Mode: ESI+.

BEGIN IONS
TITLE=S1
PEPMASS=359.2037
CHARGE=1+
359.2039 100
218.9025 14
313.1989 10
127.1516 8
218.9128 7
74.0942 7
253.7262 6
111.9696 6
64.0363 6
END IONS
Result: Unknown. Retention 32.6 min.

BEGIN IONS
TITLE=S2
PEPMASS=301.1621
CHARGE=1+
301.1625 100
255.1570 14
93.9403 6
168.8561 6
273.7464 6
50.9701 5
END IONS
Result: Unassigned. Retention 32.4 min.

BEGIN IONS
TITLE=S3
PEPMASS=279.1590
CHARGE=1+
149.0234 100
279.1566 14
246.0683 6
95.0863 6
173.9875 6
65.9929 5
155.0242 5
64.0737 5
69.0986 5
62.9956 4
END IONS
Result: Likely formula C16H22O4 ([M+H]+, ion C16H23O4+). Retention 32.8 min.
Candidates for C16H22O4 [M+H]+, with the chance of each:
Dibutyl phthalate, CCCCOC(=O)c1ccccc1C(=O)OCCCC, p=28%
Octyl hydrogen phthalate, CCCCCCCCOC(=O)c1ccccc1C(=O)O, p=5%
Diisobutyl phthalate, CC(C)COC(=O)c1ccccc1C(=O)OCC(C)C, p=4%
other, p=63%

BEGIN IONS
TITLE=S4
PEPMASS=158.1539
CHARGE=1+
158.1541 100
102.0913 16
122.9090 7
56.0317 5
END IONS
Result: Likely formula C9H19NO ([M+H]+, ion C9H20NO+). Retention 33.9 min.

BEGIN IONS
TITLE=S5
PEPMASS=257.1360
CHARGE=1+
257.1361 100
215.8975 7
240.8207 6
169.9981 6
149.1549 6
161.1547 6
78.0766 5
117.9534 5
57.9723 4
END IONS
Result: No confident match or formula. Retention 32.5 min.

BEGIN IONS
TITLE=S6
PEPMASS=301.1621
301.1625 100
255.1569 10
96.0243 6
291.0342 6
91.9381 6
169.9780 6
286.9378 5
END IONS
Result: No confident match or formula. Retention 33.1 min.

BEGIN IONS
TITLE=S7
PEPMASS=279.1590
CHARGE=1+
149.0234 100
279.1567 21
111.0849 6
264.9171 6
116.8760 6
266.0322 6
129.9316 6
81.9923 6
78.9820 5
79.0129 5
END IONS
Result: Likely formula C16H22O4 ([M+H]+, ion C16H23O4+). Retention 33.5 min.
Candidates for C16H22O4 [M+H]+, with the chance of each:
Octyl hydrogen phthalate, CCCCCCCCOC(=O)c1ccccc1C(=O)O, p=14%
Diisobutyl phthalate, CC(C)COC(=O)c1ccccc1C(=O)OCC(C)C, p=6%
Dibutyl phthalate, CCCCOC(=O)c1ccccc1C(=O)OCCCC, p=5%
other, p=75%

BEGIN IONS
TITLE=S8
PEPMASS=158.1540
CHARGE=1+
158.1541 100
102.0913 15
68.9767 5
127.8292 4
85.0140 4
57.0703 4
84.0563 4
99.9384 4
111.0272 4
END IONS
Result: Likely formula C9H19NO ([M+H]+, ion C9H20NO+). Retention 32.3 min.
Candidates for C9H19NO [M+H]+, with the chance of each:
N,N-dibutylformamide, CCCCN(C=O)CCCC, p=23%
N-tert-butyl-2,2-dimethylpropanamide, CC(C)(C)NC(=O)C(C)(C)C, p=4%
other, p=73%

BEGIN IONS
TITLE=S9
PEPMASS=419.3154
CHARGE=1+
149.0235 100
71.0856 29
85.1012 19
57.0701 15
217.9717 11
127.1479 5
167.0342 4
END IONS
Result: Precursor ion composition C26H43O4+; no structure assigned. Retention 32.8 min.

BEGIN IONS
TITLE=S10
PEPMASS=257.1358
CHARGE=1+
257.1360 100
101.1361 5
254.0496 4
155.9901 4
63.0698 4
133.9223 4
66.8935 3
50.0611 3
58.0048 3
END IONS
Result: Unknown. Retention 33.2 min.

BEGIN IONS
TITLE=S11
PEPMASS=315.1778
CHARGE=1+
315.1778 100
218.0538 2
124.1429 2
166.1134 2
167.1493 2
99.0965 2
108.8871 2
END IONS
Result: Unknown. Retention 32.8 min.

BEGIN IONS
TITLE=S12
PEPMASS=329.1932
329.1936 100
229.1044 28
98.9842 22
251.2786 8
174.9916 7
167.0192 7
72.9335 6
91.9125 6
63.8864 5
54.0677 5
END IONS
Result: Unassigned. Retention 33.6 min.

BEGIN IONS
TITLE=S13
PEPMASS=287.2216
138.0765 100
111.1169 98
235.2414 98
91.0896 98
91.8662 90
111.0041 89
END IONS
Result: No annotation. Retention 33.1 min.

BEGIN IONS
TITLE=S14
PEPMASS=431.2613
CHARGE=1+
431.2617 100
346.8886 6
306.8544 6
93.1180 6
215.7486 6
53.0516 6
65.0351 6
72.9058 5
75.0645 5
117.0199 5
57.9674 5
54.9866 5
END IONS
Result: Not annotated. Retention 32.7 min.

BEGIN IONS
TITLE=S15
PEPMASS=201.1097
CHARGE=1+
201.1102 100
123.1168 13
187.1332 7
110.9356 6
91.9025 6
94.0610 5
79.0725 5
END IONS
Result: Unknown. Retention 33.8 min.

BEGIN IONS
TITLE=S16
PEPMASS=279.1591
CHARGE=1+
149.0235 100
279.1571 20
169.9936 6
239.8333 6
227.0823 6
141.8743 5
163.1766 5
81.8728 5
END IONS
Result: Likely formula C16H22O4 ([M+H]+, ion C16H23O4+). Retention 32.4 min.
Candidates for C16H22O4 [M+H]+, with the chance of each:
Dibutyl phthalate, CCCCOC(=O)c1ccccc1C(=O)OCCCC, p=13%
Octyl hydrogen phthalate, CCCCCCCCOC(=O)c1ccccc1C(=O)O, p=5%
Diisobutyl phthalate, CC(C)COC(=O)c1ccccc1C(=O)OCC(C)C, p=5%
other, p=77%

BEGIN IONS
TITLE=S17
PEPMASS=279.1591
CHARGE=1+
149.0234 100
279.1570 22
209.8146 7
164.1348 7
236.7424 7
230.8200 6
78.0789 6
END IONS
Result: Likely formula C16H22O4 ([M+H]+, ion C16H23O4+). Retention 31.7 min.
Candidates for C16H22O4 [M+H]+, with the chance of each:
Dibutyl phthalate, CCCCOC(=O)c1ccccc1C(=O)OCCCC, p=15%
Octyl hydrogen phthalate, CCCCCCCCOC(=O)c1ccccc1C(=O)O, p=6%
Diisobutyl phthalate, CC(C)COC(=O)c1ccccc1C(=O)OCC(C)C, p=5%
other, p=74%

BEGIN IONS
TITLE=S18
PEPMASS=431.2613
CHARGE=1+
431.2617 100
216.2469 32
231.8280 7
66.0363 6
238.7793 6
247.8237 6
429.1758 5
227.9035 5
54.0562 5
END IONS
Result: Not annotated. Retention 33.7 min.

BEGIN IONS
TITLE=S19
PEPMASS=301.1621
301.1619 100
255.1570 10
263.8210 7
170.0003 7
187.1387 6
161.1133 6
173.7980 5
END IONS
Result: Unassigned. Retention 33.8 min.

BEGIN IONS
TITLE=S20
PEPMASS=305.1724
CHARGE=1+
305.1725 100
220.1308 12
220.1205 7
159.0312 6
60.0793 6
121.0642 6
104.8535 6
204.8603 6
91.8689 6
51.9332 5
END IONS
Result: Unassigned. Retention 32.1 min.

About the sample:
Source given for the study: environmental samples
Preparation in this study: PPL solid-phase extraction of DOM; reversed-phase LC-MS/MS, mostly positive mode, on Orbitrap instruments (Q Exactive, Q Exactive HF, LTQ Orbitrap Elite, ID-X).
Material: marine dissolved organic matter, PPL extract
Extract: PPL solid-phase extraction
Method: laboratory 24
Study: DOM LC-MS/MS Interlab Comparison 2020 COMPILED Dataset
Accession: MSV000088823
